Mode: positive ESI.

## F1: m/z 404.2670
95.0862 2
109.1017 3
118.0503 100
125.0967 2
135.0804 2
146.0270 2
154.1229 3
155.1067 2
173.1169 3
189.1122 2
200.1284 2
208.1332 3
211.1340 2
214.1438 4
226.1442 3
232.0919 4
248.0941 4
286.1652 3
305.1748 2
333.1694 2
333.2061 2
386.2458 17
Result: No annotation. Retention 351 s.

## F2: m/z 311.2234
81.0705 31 C6H9+
93.0703 30 C7H9+
95.0861 27 C7H11+
99.0811 29 C6H11O+
107.0859 27 C8H11+
109.1017 26 C8H13+
119.0858 22 C9H11+
121.1014 27 C9H13+
125.0962 17 C8H13O+
133.1014 30 C10H13+
141.1275 44 C9H17O+
149.0962 18 C10H13O+
151.1123 31 C10H15O+
156.0766 23
159.1165 22 C12H15+
161.0965 60 C11H13O+
169.1227 20 C10H17O2+
177.1276 19 C12H17O+
179.1069 41 C11H15O2+
257.1899 24 C18H25O+ (loss of 3 H2O)
275.2008 100 C18H27O2+ (loss of 2 H2O)
293.2108 73 C18H29O3+ (loss of H2O)
Result: Best ion formula, uncertain: C18H31O4+. Retention 352 s.

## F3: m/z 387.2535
81.0705 28 C6H9+
85.0655 42 C5H9O+
93.0703 14 C7H9+
95.0861 28 C7H11+
109.1014 18 C8H13+
119.0856 15 C9H11+
123.0803 21 C8H11O+
145.1007 20
157.1006 20
159.1166 19 C12H15+
169.1010 16 C13H13+
171.1174 17 C13H15+
183.1159 17
209.1319 18
211.1472 17
223.1478 14
237.1461 14
311.1994 16
323.2357 17
333.2230 34 C24H29O+ (loss of 3 H2O)
351.2328 87 C24H31O2+ (loss of 2 H2O)
369.2433 100 C24H33O3+ (loss of H2O)
Result: Composition C24H35O4+; not identified further. Retention 353 s.

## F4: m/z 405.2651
81.0706 15 C6H9+
85.0654 19 C5H9O+
95.0861 23 C7H11+
118.0502 13
119.0860 13 C9H11+
133.1014 14 C10H13+
145.1014 21 C11H13+
157.1010 18 C12H13+
159.1169 15 C12H15+
171.1171 12 C13H15+
185.1331 11 C14H17+
211.1486 17 C16H19+
223.1485 14
241.1591 13 C17H21O+
287.1632 19
305.2266 14 C23H29+
323.2358 27
333.2211 26 C24H29O+ (loss of H8O4)
341.2482 22 C23H33O2+ (loss of CH2O2 + H2O)
351.2321 91 C24H31O2+ (loss of 3 H2O)
369.2431 100 C24H33O3+ (loss of 2 H2O)
387.2540 65 C24H35O4+ (loss of H2O)
Result: Composition C24H37O5+; not identified further. Retention 354 s.

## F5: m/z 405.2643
81.0706 12 C6H9+
93.0705 9 C7H9+
95.0862 17 C7H11+
107.0865 8 C8H11+
109.1020 9 C8H13+
121.1017 9 C9H13+
145.1014 9 C11H13+
157.1014 12 C12H13+
159.1169 11 C12H15+
171.1179 9 C13H15+
175.1117 10 C12H15O+
223.1480 10
243.1377 12 C16H19O2+
269.1545 11
305.2276 12 C23H29+
309.1857 18 C21H25O2+ (loss of C3H12O3)
323.2375 9 C23H31O+ (loss of CH6O4)
325.2166 11 C22H29O2+ (loss of C2H8O3)
333.2200 27
351.2321 100 C24H31O2+ (loss of 3 H2O)
369.2430 77 C24H33O3+ (loss of 2 H2O)
387.2547 44 C24H35O4+ (loss of H2O)
Result: Composition C24H37O5+; not identified further. Retention 359 s.

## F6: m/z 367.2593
81.0707 1
93.0706 1
122.0965 1
268.1781 1
273.2331 1
289.2271 1 C18H29N2O+ (loss of C2H6O3)
317.2226 4 C19H29N2O2+ (loss of CH6O2)
331.1930 1
331.2370 1
335.1942 1
335.2332 11 C19H31N2O3+ (loss of CH4O)
349.1592 1
349.2036 2
349.2488 18 C20H33N2O3+ (loss of H2O)
367.2589 100 C20H35N2O4+ precursor
Result: C20H35N2O4+; most likely C20H34N2O4 as [M+H]+. No structure assigned. Retention 363 s.
Chance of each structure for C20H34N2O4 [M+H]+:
CCCCCCC1CCC2(NC(=O)NC2=O)C1CCCCCCC(=O)O, p=23%
COC(=O)C=CCCCCC1CNC(=O)N1CCC(O)C1CCCCC1, p=3%
not listed, p=74%

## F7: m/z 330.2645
83.0864 13 C6H11+
90.9774 22
95.0861 13 C7H11+
97.1018 24 C7H13+
99.0810 27 C6H11O+
107.0860 11 C8H11+
109.1018 20 C8H13+
125.0965 34 C8H13O+
126.1280 15
144.1386 100
151.1119 17 C10H15O+
155.1069 35 C9H15O2+
161.1325 14 C12H17+
173.1178 76 C9H17O3+
189.1124 41 C9H17O4+
198.1494 14 C11H20NO2+
216.1591 26
220.9353 12
277.2168 53 C18H29O2+ (loss of 2 H2O + NH3)
295.2271 40 C18H31O3+ (loss of H2O + NH3)
312.2530 11 C18H34NO3+ (loss of H2O)
330.2645 87 C18H36NO4+ precursor
Result: Composition C18H36NO4+; not identified further. Retention 363 s.

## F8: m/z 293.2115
81.0705 20 C6H9+
83.0862 13 C6H11+
93.0706 13 C7H9+
95.0498 51 C6H7O+
95.0862 20 C7H11+
99.0812 14 C6H11O+
105.0706 12 C8H9+
119.0860 15 C9H11+
123.0809 14 C8H11O+
133.1013 14 C10H13+
145.1021 16 C11H13+
149.0962 19 C10H13O+
151.1122 50 C10H15O+
159.1175 13 C12H15+
163.1121 26 C11H15O+
165.1282 13 C11H17O+
177.1280 14 C12H17O+
223.1348 21 C13H19O3+ (loss of C5H10)
231.1143 12
252.1288 25
275.2003 40 C18H27O2+ (loss of H2O)
293.2105 100 C18H29O3+ precursor
Result: Composition C18H29O3+; not identified further. Retention 365 s.

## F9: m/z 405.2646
81.0706 19 C6H9+
83.0862 18 C6H11+
93.0705 20 C7H9+
95.0862 30 C7H11+
107.0860 22 C8H11+
121.1016 22 C9H13+
135.1172 18 C10H15+
147.1171 15 C11H15+
159.1174 16 C12H15+
175.0971 18 C8H15O4+
185.1172 16 C10H17O3+
195.1387 20 C12H19O2+
305.2265 15 C23H29+
323.2383 21 C23H31O+ (loss of CH6O4)
324.2176 33
333.2216 37 C24H29O+ (loss of H8O4)
341.2472 19 C23H33O2+ (loss of CH2O2 + H2O)
342.2282 38
351.2322 100 C24H31O2+ (loss of 3 H2O)
369.2429 95 C24H33O3+ (loss of 2 H2O)
387.2534 75 C24H35O4+ (loss of H2O)
405.2701 36
Result: Composition C24H37O5+; not identified further. Retention 365 s.

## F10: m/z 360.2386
88.0399 7 C3H6NO2+
93.0705 5 C7H9+
95.0861 20 C7H11+
97.1017 11 C7H13+
107.0860 6 C8H11+
109.1016 13 C8H13+
112.1125 35 C7H14N+
125.0964 14 C8H13O+
130.1229 18 C7H16NO+
135.0806 4 C9H11O+
137.0963 13 C9H13O+
153.0913 4 C9H13O2+
154.1228 17 C9H16NO+
155.1068 11 C9H15O2+
170.1177 34 C9H16NO2+
172.1333 53 C9H18NO2+
189.1124 4 C9H17O4+
190.1440 28 C9H20NO3+
264.1960 21 C16H26NO2+ (loss of C2H8O4)
282.2066 35 C16H28NO3+ (loss of C2H6O3)
324.2171 100 C18H30NO4+ (loss of 2 H2O)
342.2277 75 C18H32NO5+ (loss of H2O)
Result: C18H34NO6+; most likely C18H33NO6 as [M+H]+. No structure assigned. Retention 368 s.

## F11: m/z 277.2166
79.0548 43 C6H7+
81.0706 32 C6H9+
84.9603 19
91.0550 23 C7H7+
93.0706 77 C7H9+
95.0857 26 C7H11+
105.0701 23 C8H9+
107.0860 41 C8H11+
109.1018 14 C8H13+
119.0860 21 C9H11+
121.1017 32 C9H13+
131.0858 17 C10H11+
133.1016 24 C10H13+
135.1171 35 C10H15+
147.1166 23 C11H15+
149.1329 20 C11H17+
161.1327 23 C12H17+
171.1170 15
207.1377 13 C13H19O2+ (loss of C5H10)
212.9462 30
230.9565 27
277.2165 100 C18H29O2+ precursor
Result: Composition C18H29O2+; not identified further. Retention 368 s.

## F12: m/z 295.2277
79.0550 29 C6H7+
81.0705 41 C6H9+
83.0859 19 C6H11+
90.9773 35
93.0704 36 C7H9+
95.0862 32 C7H11+
97.1017 29 C7H13+
99.0810 49 C6H11O+
105.0704 22 C8H9+
107.0860 31 C8H11+
109.1017 27 C8H13+
119.0861 21 C9H11+
121.1016 26 C9H13+
125.0963 34 C8H13O+
133.1016 20 C10H13+
135.1170 24 C10H15+
151.1120 47 C10H15O+
158.9642 23
161.1323 25 C12H17+
163.1114 20 C11H15O+
189.1127 22
277.2163 100 C18H29O2+ (loss of H2O)
Result: Composition C18H31O3+; not identified further. Retention 369 s.

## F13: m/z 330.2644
81.0706 17 C6H9+
83.0862 19 C6H11+
90.9774 18
93.0703 14 C7H9+
95.0861 23 C7H11+
97.1018 47 C7H13+
99.0811 40 C6H11O+
107.0862 17 C8H11+
125.0964 59 C8H13O+
130.1230 42 C7H16NO+
144.1386 15 C8H18NO+
151.1120 32 C10H15O+
161.1327 23 C12H17+
163.1120 14 C11H15O+
171.1019 17 C9H15O3+
179.1436 23 C12H19O+
189.1124 83 C9H17O4+
220.9351 13
277.2165 100 C18H29O2+ (loss of 2 H2O + NH3)
295.2269 36 C18H31O3+ (loss of H2O + NH3)
312.2541 14 C18H34NO3+ (loss of H2O)
330.2646 18 C18H36NO4+ precursor
Result: Composition C18H36NO4+; not identified further. Retention 369 s.

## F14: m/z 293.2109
81.0706 30 C6H9+
91.0549 18 C7H7+
93.0708 21 C7H9+
95.0498 53 C6H7O+
95.0861 27 C7H11+
99.0809 17 C6H11O+
105.0704 18 C8H9+
119.0860 20 C9H11+
123.0809 18 C8H11O+
131.0859 18 C10H11+
133.1015 19 C10H13+
145.1015 19 C11H13+
151.1122 58 C10H15O+
163.1118 31 C11H15O+
177.1278 18 C12H17O+
222.1101 24
223.1355 22
231.1148 22
232.1212 23
241.1273 19
275.2008 59 C18H27O2+ (loss of H2O)
293.2138 100 C18H29O3+ precursor
Result: Composition C18H29O3+; not identified further. Retention 371 s.

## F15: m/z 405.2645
81.0707 15
95.0861 17 C7H11+
107.0858 10 C8H11+
109.1018 10 C8H13+
119.0861 10 C9H11+
121.1016 10 C9H13+
133.1014 11 C10H13+
145.1011 15 C11H13+
147.1172 14 C11H15+
157.1013 16 C12H13+
159.1168 11 C12H15+
171.1168 11 C13H15+
185.1332 13 C14H17+
223.1486 10
225.1641 14
323.2368 13 C23H31O+ (loss of CH6O4)
333.2210 27 C24H29O+ (loss of H8O4)
341.2484 21 C23H33O2+ (loss of CH2O2 + H2O)
351.2323 78 C24H31O2+ (loss of 3 H2O)
369.2427 100 C24H33O3+ (loss of 2 H2O)
387.2542 74 C24H35O4+ (loss of H2O)
405.2695 52 C24H37O5+ precursor
Result: Level 3: C24H36O5 | [M+H]+ | 3a-7,12-diketo-cholanic-acid or isomer | O=C(O)CCC(C)C1CCC2C3C(=O)CC4CC(O)CCC4(C)C3CC(=O)C12C. Retention 371 s.

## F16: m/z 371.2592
81.0706 13 C6H9+
93.0705 11 C7H9+
95.0862 25 C7H11+
107.0862 14 C8H11+
119.0860 10 C9H11+
121.1014 11 C9H13+
143.0857 10 C11H11+
145.1015 13 C11H13+
147.1169 11 C11H15+
157.1012 13 C12H13+
159.1174 18 C12H15+
185.1333 10 C14H17+
197.1331 16 C15H17+
211.1489 31 C16H19+
225.1644 10 C17H21+
252.1873 16 C19H24+•
253.1963 16 C19H25+
270.1987 11 C19H26O+•
317.2247 11
335.2366 34 C24H31O+ (loss of 2 H2O)
353.2480 100 C24H33O2+ (loss of H2O)
371.2608 76 C24H35O3+ precursor
Result: Composition C24H35O3+; not identified further. Retention 372 s.

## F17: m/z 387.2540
81.0705 11 C6H9+
93.0708 10 C7H9+
95.0859 10 C7H11+
107.0861 10 C8H11+
109.1013 8 C8H13+
119.0862 9 C9H11+
133.1015 9 C10H13+
147.1167 11 C11H15+
157.1013 10 C12H13+
195.1173 9 C15H15+
197.1333 9 C15H17+
209.1330 10 C16H17+
211.1484 13 C16H19+
223.1488 9 C17H19+
251.1791 9 C19H23+
257.1542 9 C17H21O2+
325.2149 26
333.2228 21 C24H29O+ (loss of 3 H2O)
351.2325 79 C24H31O2+ (loss of 2 H2O)
369.1669 9
369.2439 63 C24H33O3+ (loss of H2O)
387.2540 100 C24H35O4+ precursor
Result: Composition C24H35O4+; not identified further. Retention 374 s.

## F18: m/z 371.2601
81.0706 15 C6H9+
93.0704 12 C7H9+
95.0861 26 C7H11+
105.0706 10 C8H9+
111.0811 10
119.0858 18 C9H11+
131.0859 11 C10H11+
133.1014 12 C10H13+
135.1172 15 C10H15+
145.1013 16 C11H13+
157.1010 22 C12H13+
159.1168 22 C12H15+
175.1122 11 C12H15O+
185.1329 12 C14H17+
197.1326 15 C15H17+
211.1488 12 C16H19+
225.1645 13 C17H21+
227.1796 61 C17H23+
252.1877 10 C19H24+•
335.2381 29 C24H31O+ (loss of 2 H2O)
353.2473 100 C24H33O2+ (loss of H2O)
371.2576 97 C24H35O3+ precursor
Result: Level 3: related to the [M+H-2H2O]+ ion of Muricholic acid, CC(CCC(=O)O)C1CCC2C3C(O)C(O)C4CC(O)CCC4(C)C3CCC12C, with -H2 (-2.0157 Da). Ion formula C24H35O3+. Treat the relationship as a lead only. Retention 378 s.

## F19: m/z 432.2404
81.0707 10 C6H9+
89.0603 18
99.0809 14 C6H11O+
125.0963 9 C8H13O+
133.0859 13
139.1119 23 C9H15O+
146.0273 41 C5H8NO2S+
151.1118 20 C10H15O+
158.0270 20 C6H8NO2S+
228.1055 29 C11H18NO2S+
236.1097 11
242.1211 48 C12H20NO2S+
246.1167 15 C11H20NO3S+
254.1209 14 C13H20NO2S+
260.1321 19 C12H22NO3S+
276.1270 19 C12H22NO4S+
293.2113 100 C18H29O3+
300.1266 53 C14H22NO4S+
316.1574 15 C15H26NO4S+
396.2209 24 C21H34NO4S+ (loss of 2 H2O)
414.2316 62 C21H36NO5S+ (loss of H2O)
432.2424 26 C21H38NO6S+ precursor
Result: C21H38NO6S+; most likely C21H37NO6S as [M+H]+. No structure assigned. Retention 378 s.

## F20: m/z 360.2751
95.0863 11 C7H11+
99.0809 32 C6H11O+
109.1017 28 C8H13+
125.0965 19 C8H13O+
130.1229 18 C7H16NO+
135.0808 10 C9H11O+
139.1118 12 C9H15O+
140.1437 11 C9H18N+
142.1227 93 C8H16NO+
155.1069 44 C9H15O2+
160.1336 46 C8H18NO2+
170.1176 10 C9H16NO2+
173.1174 63 C9H17O3+
187.1332 82 C10H19O3+
196.1338 29 C11H18NO2+
225.1484 35
226.1075 10
228.1601 48 C12H22NO3+
246.1708 22 C12H24NO4+
324.2528 12
342.2643 30 C19H36NO4+ (loss of H2O)
360.2762 100 C19H38NO5+ precursor
Result: C19H38NO5+; most likely C19H37NO5 as [M+H]+. No structure assigned. Retention 378 s.

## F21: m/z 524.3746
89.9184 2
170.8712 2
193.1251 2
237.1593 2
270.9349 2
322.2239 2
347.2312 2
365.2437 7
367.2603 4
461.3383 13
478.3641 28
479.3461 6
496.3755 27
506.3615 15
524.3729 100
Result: Not annotated. Retention 378 s.

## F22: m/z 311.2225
79.0548 17 C6H7+
81.0707 32 C6H9+
83.0865 22 C6H11+
93.0704 26 C7H9+
95.0497 16 C6H7O+
95.0860 35 C7H11+
97.0653 16 C6H9O+
99.0809 19 C6H11O+
107.0861 26 C8H11+
109.1015 20 C8H13+
121.1014 21 C9H13+
125.0968 21 C8H13O+
131.0858 17 C10H11+
135.1172 16 C10H15+
139.1120 20 C9H15O+
145.1015 15 C11H13+
147.1169 16 C11H15+
149.0962 18 C10H13O+
151.1118 16 C10H15O+
163.1124 22 C11H15O+
275.2010 62 C18H27O2+ (loss of 2 H2O)
293.2114 100 C18H29O3+ (loss of H2O)
Result: Composition C18H31O4+; not identified further. Retention 379 s.

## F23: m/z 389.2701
81.0705 14 C6H9+
93.0705 13 C7H9+
95.0862 23 C7H11+
105.0705 12 C8H9+
107.0860 14 C8H11+
109.1015 11 C8H13+
119.0860 14 C9H11+
121.1013 14 C9H13+
131.0858 11 C10H11+
133.1015 14 C10H13+
135.1172 11 C10H15+
145.1013 14 C11H13+
147.1171 18 C11H15+
157.1016 14 C12H13+
159.1170 13 C12H15+
175.1124 12 C12H15O+
211.1490 19 C16H19+
227.1799 25 C17H23+
252.1885 11 C19H24+•
335.2366 37 C24H31O+ (loss of 3 H2O)
353.2475 100 C24H33O2+ (loss of 2 H2O)
371.2593 80 C24H35O3+ (loss of H2O)
Result: Composition C24H37O4+; not identified further. Class: Steroids and steroid derivatives. Retention 380 s.

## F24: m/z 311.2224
79.0549 13 C6H7+
81.0706 21 C6H9+
83.0862 22 C6H11+
93.0705 18 C7H9+
95.0499 13 C6H7O+
95.0861 22 C7H11+
97.1017 16 C7H13+
99.0810 15 C6H11O+
105.0705 13 C8H9+
107.0859 15 C8H11+
109.1016 26 C8H13+
119.0863 13 C9H11+
121.1015 15 C9H13+
125.0963 17 C8H13O+
135.1170 17 C10H15+
139.1118 28 C9H15O+
151.1122 18 C10H15O+
163.1119 21 C11H15O+
165.1273 15 C11H17O+
193.1224 13 C12H17O2+
275.2002 37 C18H27O2+ (loss of 2 H2O)
293.2112 100 C18H29O3+ (loss of H2O)
Result: Composition C18H31O4+; not identified further. Retention 384 s.

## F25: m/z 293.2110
79.0547 9 C6H7+
81.0705 17 C6H9+
93.0703 11 C7H9+
95.0497 46 C6H7O+
95.0862 15 C7H11+
105.0704 12 C8H9+
107.0860 13 C8H11+
119.0855 9 C9H11+
123.0807 9 C8H11O+
145.1013 11 C11H13+
149.0959 16 C10H13O+
151.1120 53 C10H15O+
159.1166 12 C12H15+
163.1119 24 C11H15O+
177.1276 12 C12H17O+
223.1142 13
223.1351 18
232.1229 16
241.1275 22
250.1328 16
275.2002 33 C18H27O2+ (loss of H2O)
293.2106 100 C18H29O3+ precursor
Result: Composition C18H29O3+; not identified further. Retention 386 s.

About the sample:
Organism or sample type: Mus musculus
MS platform: Q Exactive
Material: feces
Health: healthy
Method: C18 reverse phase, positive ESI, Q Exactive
Extract: methanol-water (4:1)
Study: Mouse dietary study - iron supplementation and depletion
Keywords: Dietary study, iron, metals
